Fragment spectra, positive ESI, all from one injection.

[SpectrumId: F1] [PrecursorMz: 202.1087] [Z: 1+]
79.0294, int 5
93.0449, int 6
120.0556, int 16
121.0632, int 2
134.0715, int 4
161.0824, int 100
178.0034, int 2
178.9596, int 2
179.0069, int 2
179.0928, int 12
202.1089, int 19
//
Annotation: Composition C10H12N5+; not identified further. Confidence 1.00. Retention time: 7.6 min.
Assigned peaks: 79.0294: C4H3N2+; 93.0449: C5H5N2+; 120.0556: C6H6N3+; 161.0824: C8H9N4+; 202.1089: precursor

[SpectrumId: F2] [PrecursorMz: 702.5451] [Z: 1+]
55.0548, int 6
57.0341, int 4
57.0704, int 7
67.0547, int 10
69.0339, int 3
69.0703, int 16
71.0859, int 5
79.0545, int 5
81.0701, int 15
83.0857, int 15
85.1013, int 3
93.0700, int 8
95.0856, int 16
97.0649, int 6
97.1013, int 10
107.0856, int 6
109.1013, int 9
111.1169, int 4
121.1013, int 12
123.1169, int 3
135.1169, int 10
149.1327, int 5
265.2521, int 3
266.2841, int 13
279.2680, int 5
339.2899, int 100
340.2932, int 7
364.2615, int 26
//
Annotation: Composition C39H77NO7P+; not identified further. Class: Glycerophospholipids. Confidence 0.99. Retention time: 7.7 min.
Assigned peaks: 55.0548: C4H7+; 57.0341: C3H5O+; 57.0704: C4H9+; 67.0547: C5H7+; 69.0703: C5H9+; 71.0859: C5H11+; 79.0545: C6H7+; 81.0701: C6H9+; 83.0857: C6H11+; 93.0700: C7H9+; 95.0856: C7H11+; 97.0649: C6H9O+; 97.1013: C7H13+; 107.0856: C8H11+; 109.1013: C8H13+; 111.1169: C8H15+; 135.1169: C10H15+; 149.1327: C11H17+; 266.2841: C18H36N+; 279.2680: C19H35O+; 339.2899: C21H39O3+; 364.2615: C18H39NO4P+

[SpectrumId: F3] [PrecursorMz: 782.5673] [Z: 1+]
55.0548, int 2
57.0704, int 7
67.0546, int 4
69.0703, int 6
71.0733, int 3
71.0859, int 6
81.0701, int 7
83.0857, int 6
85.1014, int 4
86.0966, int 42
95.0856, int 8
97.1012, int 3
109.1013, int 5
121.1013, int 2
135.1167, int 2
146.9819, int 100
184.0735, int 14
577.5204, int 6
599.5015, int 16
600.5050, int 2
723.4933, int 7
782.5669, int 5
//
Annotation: Lipid PC 34:1 (C42H82NO8P, [M+Na]+); chains and positions are not fixed. Confidence 0.93. Retention time: 7.7 min.
Assigned peaks: 57.0704: C4H9+; 67.0546: C5H7+; 69.0703: C5H9+; 71.0859: C5H11+; 81.0701: C6H9+; 83.0857: C6H11+; 85.1014: C6H13+; 86.0966: C5H12N+; 95.0856: C7H11+; 109.1013: C8H13+; 146.9819: C2H5NaO4P+; 723.4933: C39H73NaO8P+; 782.5669: precursor

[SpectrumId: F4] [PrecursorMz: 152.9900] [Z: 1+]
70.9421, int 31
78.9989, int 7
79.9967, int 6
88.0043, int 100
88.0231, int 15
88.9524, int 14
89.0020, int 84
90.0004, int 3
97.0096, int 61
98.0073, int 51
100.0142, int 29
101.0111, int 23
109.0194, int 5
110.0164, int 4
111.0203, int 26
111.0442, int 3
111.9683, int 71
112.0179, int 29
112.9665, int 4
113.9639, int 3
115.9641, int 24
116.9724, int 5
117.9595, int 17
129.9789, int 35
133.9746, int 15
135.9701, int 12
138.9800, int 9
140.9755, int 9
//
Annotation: Unknown. Retention time: 7.8 min.

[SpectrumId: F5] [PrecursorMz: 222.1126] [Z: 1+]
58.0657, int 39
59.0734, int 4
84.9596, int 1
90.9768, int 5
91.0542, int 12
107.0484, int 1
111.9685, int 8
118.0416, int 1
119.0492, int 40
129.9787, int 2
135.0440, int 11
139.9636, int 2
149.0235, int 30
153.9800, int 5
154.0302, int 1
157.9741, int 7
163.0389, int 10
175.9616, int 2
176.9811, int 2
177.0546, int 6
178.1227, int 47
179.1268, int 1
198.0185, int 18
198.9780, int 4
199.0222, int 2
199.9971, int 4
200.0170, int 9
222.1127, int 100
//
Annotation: Composition C12H16NO3+; not identified further. Confidence 1.00. Retention time: 8.4 min.
Possible structures for C12H16NO3 [M]+ (probability): C[N+](C)(C)CC(=O)c1ccc(C(=O)O)cc1 (in silico) (0.09); C[N+](C)(C)C(C(=O)O)C(=O)c1ccccc1 (in silico) (0.07); not listed (0.84)
Assigned peaks: 58.0657: C3H8N+; 91.0542: C7H7+; 119.0492: C8H7O+; 135.0440: C8H7O2+; 149.0235: C8H5O3+; 163.0389: C9H7O3+; 177.0546: C10H9O3+; 178.1227: C11H16NO+; 222.1127: precursor

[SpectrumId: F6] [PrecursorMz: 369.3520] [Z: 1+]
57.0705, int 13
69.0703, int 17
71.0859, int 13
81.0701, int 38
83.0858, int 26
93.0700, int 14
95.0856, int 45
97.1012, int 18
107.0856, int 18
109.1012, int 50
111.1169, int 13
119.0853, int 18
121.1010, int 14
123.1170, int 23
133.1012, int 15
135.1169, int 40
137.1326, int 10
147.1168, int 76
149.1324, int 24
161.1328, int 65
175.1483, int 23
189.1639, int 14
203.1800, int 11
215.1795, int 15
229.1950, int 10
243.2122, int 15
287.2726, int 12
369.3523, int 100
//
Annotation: Composition C27H45+; not identified further. Confidence 1.00. Retention time: 8.6 min.
Assigned peaks: 57.0705: C4H9+; 69.0703: C5H9+; 71.0859: C5H11+; 81.0701: C6H9+; 83.0858: C6H11+; 93.0700: C7H9+; 95.0856: C7H11+; 97.1012: C7H13+; 107.0856: C8H11+; 109.1012: C8H13+; 111.1169: C8H15+; 119.0853: C9H11+; 123.1170: C9H15+; 135.1169: C10H15+; 137.1326: C10H17+; 147.1168: C11H15+; 149.1324: C11H17+; 161.1328: C12H17+; 175.1483: C13H19+; 189.1639: C14H21+; 203.1800: C15H23+; 215.1795: C16H23+; 229.1950: C17H25+; 243.2122: C18H27+; 287.2726: C21H35+; 369.3523: precursor

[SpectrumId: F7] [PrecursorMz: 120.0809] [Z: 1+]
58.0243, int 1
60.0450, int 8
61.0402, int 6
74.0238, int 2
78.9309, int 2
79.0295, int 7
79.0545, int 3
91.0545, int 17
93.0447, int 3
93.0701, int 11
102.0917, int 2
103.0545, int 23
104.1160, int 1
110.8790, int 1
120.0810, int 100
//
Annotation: Composition C8H10N+; not identified further. Confidence 1.00. Retention time: 8.8 min.
Assigned peaks: 79.0545: C6H7+; 91.0545: C7H7+; 93.0701: C7H9+; 103.0545: C8H7+; 120.0810: precursor

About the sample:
Sample origin: Homo sapiens
Mass spectrometer: Q Exactive
Study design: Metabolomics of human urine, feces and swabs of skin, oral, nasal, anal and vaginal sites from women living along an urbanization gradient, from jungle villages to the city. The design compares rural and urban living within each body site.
Clinical group: healthy
Method: C18 positive ESI, Q Exactive
Material: vagina
Extract: ethanol-water (9:1)
Study: Amerindians UrbanizationGradient
Repository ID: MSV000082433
